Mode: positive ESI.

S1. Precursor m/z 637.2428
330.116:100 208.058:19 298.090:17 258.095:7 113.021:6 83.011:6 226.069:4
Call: Ion formula C24H42N2NaO16+; adduct and structure open. Likely class: Organooxygen compounds. (p = 0.96). RT = 2.9 min.
Assigned peaks: 330.116 C12H21NNaO8+; 298.090 C11H17NNaO7+; 258.095 C9H17NNaO6+; 226.069 C8H13NNaO5+; 208.058 C8H11NNaO4+; 113.021 C3H6NaO3+; 83.011 C2H4NaO2+

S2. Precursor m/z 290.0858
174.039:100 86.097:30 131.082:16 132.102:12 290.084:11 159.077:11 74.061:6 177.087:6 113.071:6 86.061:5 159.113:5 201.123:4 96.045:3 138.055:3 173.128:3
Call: Likely formula C10H13N5O4 ([M+Na]+, ion C10H13N5NaO4+). (p = 0.99). RT = 4.3 min.
Assigned peaks: 290.084 C10H13N5NaO4+ precursor; 174.039 C5H5N5NaO+; 159.077 C6H11N2O3+; 131.082 C5H11N2O2+; 113.071 C5H9N2O+; 86.061 C4H8NO+; 74.061 C3H8NO+
Possible structures for C10H13N5O4 [M+Na]+ (probability): 2'-Deoxyguanosine, N=c1nc(O)c2ncn(C3CC(O)C(CO)O3)c2[nH]1 (0.17); Nc1nc(=O)c2ncn(C3OC(CO)CC3O)c2[nH]1 (0.05); not listed (0.78)

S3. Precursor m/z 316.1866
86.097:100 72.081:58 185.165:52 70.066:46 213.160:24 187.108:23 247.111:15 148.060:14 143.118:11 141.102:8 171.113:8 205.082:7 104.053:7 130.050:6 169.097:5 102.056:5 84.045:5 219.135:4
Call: Likely formula C14H25N3O5 ([M+H]+, ion C14H26N3O5+). (p = 0.98). RT = 3.6 min.
Assigned peaks: 219.135 C9H19N2O4+; 213.160 C11H21N2O2+; 205.082 C7H13N2O5+; 187.108 C8H15N2O3+; 185.165 C10H21N2O+; 171.113 C8H15N2O2+; 169.097 C8H13N2O2+; 148.060 C5H10NO4+; 143.118 C7H15N2O+; 141.102 C7H13N2O+; 130.050 C5H8NO3+; 102.056 C4H8NO2+; 86.097 C5H12N+; 84.045 C4H6NO+; 72.081 C4H10N+; 70.066 C4H8N+

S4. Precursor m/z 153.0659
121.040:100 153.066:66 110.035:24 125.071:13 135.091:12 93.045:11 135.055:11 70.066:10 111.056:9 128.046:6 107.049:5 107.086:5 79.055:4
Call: Likely formula C7H8N2O2 ([M+H]+, ion C7H9N2O2+). (p = 0.85). RT = 2.8 min.
Assigned peaks: 153.066 C7H9N2O2+ precursor; 135.055 C7H7N2O+; 125.071 C6H9N2O+; 121.040 C6H5N2O+; 111.056 C5H7N2O+; 93.045 C5H5N2+; 70.066 C4H8N+

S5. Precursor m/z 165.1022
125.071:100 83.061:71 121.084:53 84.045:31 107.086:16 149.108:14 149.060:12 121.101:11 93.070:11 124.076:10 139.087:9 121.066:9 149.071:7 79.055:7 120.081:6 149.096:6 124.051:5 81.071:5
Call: Ion formula C9H13N2O+; adduct and structure open. (p = 0.98). RT = 4.4 min.
Assigned peaks: 149.071 C8H9N2O+; 139.087 C7H11N2O+; 125.071 C6H9N2O+; 124.076 C7H10NO+; 121.066 C8H9O+; 120.081 C8H10N+; 107.086 C8H11+; 93.070 C7H9+; 84.045 C4H6NO+; 83.061 C4H7N2+; 81.071 C6H9+; 79.055 C6H7+

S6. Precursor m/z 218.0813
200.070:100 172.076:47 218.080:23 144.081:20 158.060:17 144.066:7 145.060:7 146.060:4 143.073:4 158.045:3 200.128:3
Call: Likely formula C12H11NO3 ([M+H]+, ion C12H12NO3+). (p = 0.86). RT = 3.7 min.
Assigned peaks: 218.080 C12H12NO3+ precursor; 200.070 C12H10NO2+; 172.076 C11H10NO+; 158.060 C10H8NO+; 144.081 C10H10N+

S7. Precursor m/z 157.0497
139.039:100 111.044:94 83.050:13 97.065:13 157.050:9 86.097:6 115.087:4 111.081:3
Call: Likely formula C7H8O4 ([M+H]+, ion C7H9O4+). (p = 0.95). RT = 3.8 min.
Assigned peaks: 157.050 C7H9O4+ precursor; 139.039 C7H7O3+; 111.044 C6H7O2+; 83.050 C5H7O+

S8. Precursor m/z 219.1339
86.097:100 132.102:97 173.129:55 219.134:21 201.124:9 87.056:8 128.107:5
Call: Likely formula C9H18N2O4 ([M+H]+, ion C9H19N2O4+). Likely class: Carboxylic acids and derivatives. (p = 0.96). RT = 2.9 min.
Assigned peaks: 219.134 C9H19N2O4+ precursor; 201.124 C9H17N2O3+; 173.129 C8H17N2O2+; 132.102 C6H14NO2+; 128.107 C7H14NO+; 87.056 C3H7N2O+; 86.097 C5H12N+
Possible structures for C9H18N2O4 [M+H]+ (probability): Serylleucine, CC(C)CC(NC(=O)C(N)CO)C(=O)O (0.30); Ser-Ile, CCC(C)C(NC(=O)C(N)CO)C(=O)O (0.06); not listed (0.64)

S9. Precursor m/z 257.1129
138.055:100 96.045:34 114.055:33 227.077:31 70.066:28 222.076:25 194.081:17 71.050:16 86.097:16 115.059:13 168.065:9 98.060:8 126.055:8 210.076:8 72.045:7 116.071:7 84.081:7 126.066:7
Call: Ion formula C11H17N2O5+; adduct and structure open. (p = 0.99). RT = 4.6 min.
Assigned peaks: 222.076 C11H12NO4+; 210.076 C10H12NO4+; 194.081 C10H12NO3+; 168.065 C8H10NO3+; 138.055 C7H8NO2+; 126.055 C6H8NO2+; 116.071 C5H10NO2+; 114.055 C5H8NO2+; 98.060 C5H8NO+; 96.045 C5H6NO+; 86.097 C5H12N+; 84.081 C5H10N+; 72.045 C3H6NO+; 71.050 C4H7O+; 70.066 C4H8N+

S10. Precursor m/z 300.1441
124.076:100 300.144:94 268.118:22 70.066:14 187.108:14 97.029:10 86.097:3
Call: Tentative composition C14H22NO6+. (p = 0.51). RT = 4.7 min.
Assigned peaks: 300.144 C14H22NO6+ precursor; 268.118 C13H18NO5+; 124.076 C7H10NO+; 97.029 C5H5O2+; 70.066 C4H8N+

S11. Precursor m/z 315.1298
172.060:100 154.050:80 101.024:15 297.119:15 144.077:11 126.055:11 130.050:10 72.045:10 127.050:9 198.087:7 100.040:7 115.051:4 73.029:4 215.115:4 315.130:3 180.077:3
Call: Likely formula C12H18N4O6 ([M+H]+, ion C12H19N4O6+). (p = 0.89). RT = 4.8 min.
Assigned peaks: 315.130 C12H19N4O6+ precursor; 297.119 C12H17N4O5+; 198.087 C8H12N3O3+; 172.060 C7H10NO4+; 154.050 C7H8NO3+; 144.077 C5H10N3O2+; 130.050 C5H8NO3+; 127.050 C5H7N2O2+; 126.055 C6H8NO2+; 115.051 C4H7N2O2+; 101.024 C4H5O3+; 100.040 C4H6NO2+; 72.045 C3H6NO+

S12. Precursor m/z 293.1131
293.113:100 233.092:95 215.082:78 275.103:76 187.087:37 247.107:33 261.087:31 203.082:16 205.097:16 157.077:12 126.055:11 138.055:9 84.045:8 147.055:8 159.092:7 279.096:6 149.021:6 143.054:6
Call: Ion formula C14H17N2O5+; adduct and structure open. (p = 0.99). RT = 4.1 min.
Assigned peaks: 293.113 C14H17N2O5+ precursor; 275.103 C14H15N2O4+; 261.087 C13H13N2O4+; 247.107 C13H15N2O3+; 233.092 C12H13N2O3+; 215.082 C12H11N2O2+; 205.097 C11H13N2O2+; 203.082 C11H11N2O2+; 187.087 C11H11N2O+; 159.092 C10H11N2+; 157.077 C10H9N2+; 147.055 C8H7N2O+; 138.055 C7H8NO2+; 126.055 C6H8NO2+; 84.045 C4H6NO+

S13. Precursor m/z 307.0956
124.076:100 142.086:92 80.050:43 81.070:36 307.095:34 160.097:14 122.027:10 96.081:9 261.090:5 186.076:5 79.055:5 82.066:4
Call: Likely formula C11H18N2O6S ([M+H]+, ion C11H19N2O6S+). Likely class: Carboxylic acids and derivatives. (p = 0.87). RT = 3.6 min.
Assigned peaks: 307.095 C11H19N2O6S+ precursor; 261.090 C10H17N2O4S+; 186.076 C8H12NO4+; 160.097 C7H14NO3+; 142.086 C7H12NO2+; 124.076 C7H10NO+; 122.027 C3H8NO2S+; 96.081 C6H10N+; 81.070 C6H9+; 80.050 C5H6N+; 79.055 C6H7+

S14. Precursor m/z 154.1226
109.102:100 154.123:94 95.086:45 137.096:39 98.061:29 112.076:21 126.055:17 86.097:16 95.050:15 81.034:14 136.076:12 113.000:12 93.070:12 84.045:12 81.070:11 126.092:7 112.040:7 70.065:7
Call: Ion formula C9H16NO+; adduct and structure open. (p = 0.99). RT = 4.8 min.
Assigned peaks: 154.123 C9H16NO+ precursor; 137.096 C9H13O+; 126.092 C7H12NO+; 112.076 C6H10NO+; 109.102 C8H13+; 98.061 C5H8NO+; 95.086 C7H11+; 95.050 C6H7O+; 93.070 C7H9+; 86.097 C5H12N+; 84.045 C4H6NO+; 81.070 C6H9+; 81.034 C5H5O+; 70.065 C4H8N+

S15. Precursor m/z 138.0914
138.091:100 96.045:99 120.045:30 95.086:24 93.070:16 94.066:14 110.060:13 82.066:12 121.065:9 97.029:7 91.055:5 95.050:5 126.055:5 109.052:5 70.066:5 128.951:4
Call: Ion formula C8H12NO+; adduct and structure open. (p = 1.00). RT = 3.9 min.
Assigned peaks: 138.091 C8H12NO+ precursor; 121.065 C8H9O+; 110.060 C6H8NO+; 96.045 C5H6NO+; 95.086 C7H11+; 95.050 C6H7O+; 94.066 C6H8N+; 93.070 C7H9+; 91.055 C7H7+; 82.066 C5H8N+; 70.066 C4H8N+

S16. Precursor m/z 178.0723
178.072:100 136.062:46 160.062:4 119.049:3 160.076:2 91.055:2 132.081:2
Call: Likely formula C7H7N5O ([M+H]+, ion C7H8N5O+). (p = 0.97). RT = 4.3 min.
Assigned peaks: 178.072 C7H8N5O+ precursor; 160.062 C7H6N5+; 136.062 C5H6N5+

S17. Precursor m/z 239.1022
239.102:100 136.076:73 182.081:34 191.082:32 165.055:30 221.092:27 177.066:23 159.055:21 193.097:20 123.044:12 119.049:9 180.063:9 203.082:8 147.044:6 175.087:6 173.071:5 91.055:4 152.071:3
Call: [M+H]+ of C11H14N2O4. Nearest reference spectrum Gly-Tyr, NCC(O)=NC(Cc1ccc(O)cc1)C(=O)O; the fit is partial, so an isomer is as likely. Class: Carboxylic acids and derivatives. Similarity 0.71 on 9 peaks. RT = 2.7 min.
Assigned peaks: 239.102 C11H15N2O4+ precursor; 193.097 C10H13N2O2+; 182.081 C9H12NO3+; 165.055 C9H9O3+; 147.044 C9H7O2+; 136.076 C8H10NO+; 123.044 C7H7O2+; 119.049 C8H7O+; 91.055 C7H7+

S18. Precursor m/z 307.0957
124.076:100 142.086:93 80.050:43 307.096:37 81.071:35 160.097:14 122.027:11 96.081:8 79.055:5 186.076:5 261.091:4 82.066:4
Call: Likely formula C11H18N2O6S ([M+H]+, ion C11H19N2O6S+). Likely class: Carboxylic acids and derivatives. (p = 0.87). RT = 4.0 min.
Assigned peaks: 307.096 C11H19N2O6S+ precursor; 261.091 C10H17N2O4S+; 186.076 C8H12NO4+; 160.097 C7H14NO3+; 142.086 C7H12NO2+; 124.076 C7H10NO+; 122.027 C3H8NO2S+; 96.081 C6H10N+; 81.071 C6H9+; 80.050 C5H6N+; 79.055 C6H7+

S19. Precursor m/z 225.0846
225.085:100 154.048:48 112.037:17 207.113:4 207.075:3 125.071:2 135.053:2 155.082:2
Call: Likely formula C8H14N2O4 ([M+Na]+, ion C8H14N2NaO4+). Likely class: Carboxylic acids and derivatives. (p = 0.95). RT = 3.5 min.
Assigned peaks: 225.085 C8H14N2NaO4+ precursor; 207.075 C8H12N2NaO3+; 154.048 C5H9NNaO3+; 112.037 C3H7NNaO2+
Possible structures for C8H14N2O4 [M+Na]+ (probability): Hydroxyprolyl-Alanine, CC(NC(=O)C1CC(O)CN1)C(=O)O (0.11); 2-[[(2S)-2-acetamidopropanoyl]amino]propanoic acid, CC(=O)NC(C)C(=O)NC(C)C(=O)O (0.11); not listed (0.78)

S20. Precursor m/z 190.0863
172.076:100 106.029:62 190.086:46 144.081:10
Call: Ion formula C11H12NO2+; adduct and structure open. (p = 0.99). RT = 3.3 min.
Assigned peaks: 190.086 C11H12NO2+ precursor; 172.076 C11H10NO+; 144.081 C10H10N+; 106.029 C6H4NO+

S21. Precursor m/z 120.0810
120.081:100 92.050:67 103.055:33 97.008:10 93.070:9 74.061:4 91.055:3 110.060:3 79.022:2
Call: Ion formula C8H10N+; adduct and structure open. May be an in-source fragment. (p = 1.00). RT = 4.4 min.
Assigned peaks: 120.081 C8H10N+ precursor; 103.055 C8H7+; 93.070 C7H9+; 92.050 C6H6N+; 91.055 C7H7+

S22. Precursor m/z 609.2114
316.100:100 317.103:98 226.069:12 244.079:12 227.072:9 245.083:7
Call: Ion formula C22H38N2NaO16+; adduct and structure open. Likely class: Organooxygen compounds. (p = 0.98). RT = 3.4 min.
Assigned peaks: 317.103 C17H17O6+; 316.100 C11H19NNaO8+; 244.079 C8H15NNaO6+; 226.069 C8H13NNaO5+

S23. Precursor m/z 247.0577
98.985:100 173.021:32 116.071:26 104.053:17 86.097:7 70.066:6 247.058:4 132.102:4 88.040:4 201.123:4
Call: Likely formula C6H15O8P ([M+H]+, ion C6H16O8P+). (p = 0.97). RT = 4.4 min.
Assigned peaks: 247.058 C6H16O8P+ precursor; 173.021 C3H10O6P+; 98.985 H4O4P+
Possible structures for C6H15O8P [M+H]+ (probability): glycero-3-phospho-(1'-glycerol), O=P(O)(OCC(O)CO)OCC(O)CO (0.50); bis(1,3-dihydroxypropan-2-yl) hydrogen phosphate, O=P(O)(OC(CO)CO)OC(CO)CO (0.11); O=P(O)(OCC(O)CO)OC(CO)CO (0.03); not listed (0.36)

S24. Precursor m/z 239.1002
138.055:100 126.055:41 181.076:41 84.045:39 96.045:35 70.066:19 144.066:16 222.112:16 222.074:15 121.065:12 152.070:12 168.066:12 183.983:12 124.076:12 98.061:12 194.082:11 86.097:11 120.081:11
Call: Likely formula C9H16N2O4 ([M+Na]+, ion C9H16N2NaO4+). This ion alone may not settle the call. (p = 0.91). RT = 4.3 min.
Assigned peaks: 222.074 C9H13NNaO4+; 168.066 C8H10NO3+; 152.070 C8H10NO2+; 144.066 C6H10NO3+; 138.055 C7H8NO2+; 126.055 C6H8NO2+; 124.076 C7H10NO+; 121.065 C8H9O+; 120.081 C8H10N+; 98.061 C5H8NO+; 96.045 C5H6NO+; 86.097 C5H12N+; 84.045 C4H6NO+; 70.066 C4H8N+

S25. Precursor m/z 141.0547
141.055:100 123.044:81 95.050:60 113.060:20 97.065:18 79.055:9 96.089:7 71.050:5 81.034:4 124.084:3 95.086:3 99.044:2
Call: Level 3: related to the [M+H-H2O]+ ion of 3,4-dihydroxyphenylglycol, OCC(O)c1ccc(O)c(O)c1, with -C (-12.0000 Da). That gives C7H9O3+. The formula is firmer than the structure. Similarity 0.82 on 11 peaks. RT = 4.0 min.
Assigned peaks: 141.055 C7H9O3+ precursor; 123.044 C7H7O2+; 113.060 C6H9O2+; 99.044 C5H7O2+; 97.065 C6H9O+; 95.050 C6H7O+; 81.034 C5H5O+; 79.055 C6H7+; 71.050 C4H7O+

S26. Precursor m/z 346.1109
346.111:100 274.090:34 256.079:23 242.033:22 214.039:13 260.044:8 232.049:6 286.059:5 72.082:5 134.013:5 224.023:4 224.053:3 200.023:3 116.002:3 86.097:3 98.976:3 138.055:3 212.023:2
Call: Likely formula C12H21NO9 ([M+Na]+, ion C12H21NNaO9+). (p = 0.99). RT = 4.0 min.
Assigned peaks: 346.111 C12H21NNaO9+ precursor; 274.090 C9H17NNaO7+; 256.079 C9H15NNaO6+; 224.053 C8H11NNaO5+; 138.055 C7H8NO2+; 86.097 C5H12N+; 72.082 C4H10N+

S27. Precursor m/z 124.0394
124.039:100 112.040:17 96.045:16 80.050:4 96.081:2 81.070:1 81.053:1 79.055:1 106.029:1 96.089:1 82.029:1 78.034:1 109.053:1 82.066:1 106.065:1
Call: Ion formula C6H6NO2+; adduct and structure open. (p = 1.00). RT = 3.9 min.
Assigned peaks: 124.039 C6H6NO2+ precursor; 106.029 C6H4NO+; 96.045 C5H6NO+; 82.029 C4H4NO+; 80.050 C5H6N+

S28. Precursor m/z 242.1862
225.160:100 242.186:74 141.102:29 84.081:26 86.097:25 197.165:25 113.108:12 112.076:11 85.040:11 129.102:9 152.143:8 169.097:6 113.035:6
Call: Likely formula C12H23N3O2 ([M+H]+, ion C12H24N3O2+). (p = 0.74). RT = 4.4 min.
Assigned peaks: 242.186 C12H24N3O2+ precursor; 225.160 C12H21N2O2+; 197.165 C11H21N2O+; 169.097 C8H13N2O2+; 152.143 C10H18N+; 141.102 C7H13N2O+; 129.102 C6H13N2O+; 113.108 C6H13N2+; 113.035 C4H5N2O2+; 112.076 C6H10NO+; 86.097 C5H12N+; 85.040 C3H5N2O+; 84.081 C5H10N+
Possible structures for C12H23N3O2 [M+H]+ (probability): 3-(4-aminobutyl)-6-(2-methylpropyl)piperazine-2,5-dione, CC(C)CC1NC(=O)C(CCCCN)NC1=O (0.40); 3-(4-aminobutyl)-6-[(2S)-butan-2-yl]piperazine-2,5-dione, CCC(C)C1NC(=O)C(CCCCN)NC1=O (in silico) (0.10); not listed (0.50)

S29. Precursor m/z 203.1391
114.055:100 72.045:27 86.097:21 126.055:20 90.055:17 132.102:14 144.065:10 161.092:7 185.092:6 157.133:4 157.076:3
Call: Likely formula C9H18N2O3 ([M+H]+, ion C9H19N2O3+). (p = 0.87). RT = 2.7 min.
Assigned peaks: 161.092 C6H13N2O3+; 157.133 C8H17N2O+; 144.065 C6H10NO3+; 132.102 C6H14NO2+; 126.055 C6H8NO2+; 114.055 C5H8NO2+; 90.055 C3H8NO2+; 86.097 C5H12N+; 72.045 C3H6NO+

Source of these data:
Instrument: Q Exactive
Study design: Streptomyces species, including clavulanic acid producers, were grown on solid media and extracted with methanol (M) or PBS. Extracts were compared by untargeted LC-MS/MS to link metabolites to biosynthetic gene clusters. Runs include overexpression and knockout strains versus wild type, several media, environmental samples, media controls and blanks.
Extract: methanol
Run type: medium control
Medium: MYM
Data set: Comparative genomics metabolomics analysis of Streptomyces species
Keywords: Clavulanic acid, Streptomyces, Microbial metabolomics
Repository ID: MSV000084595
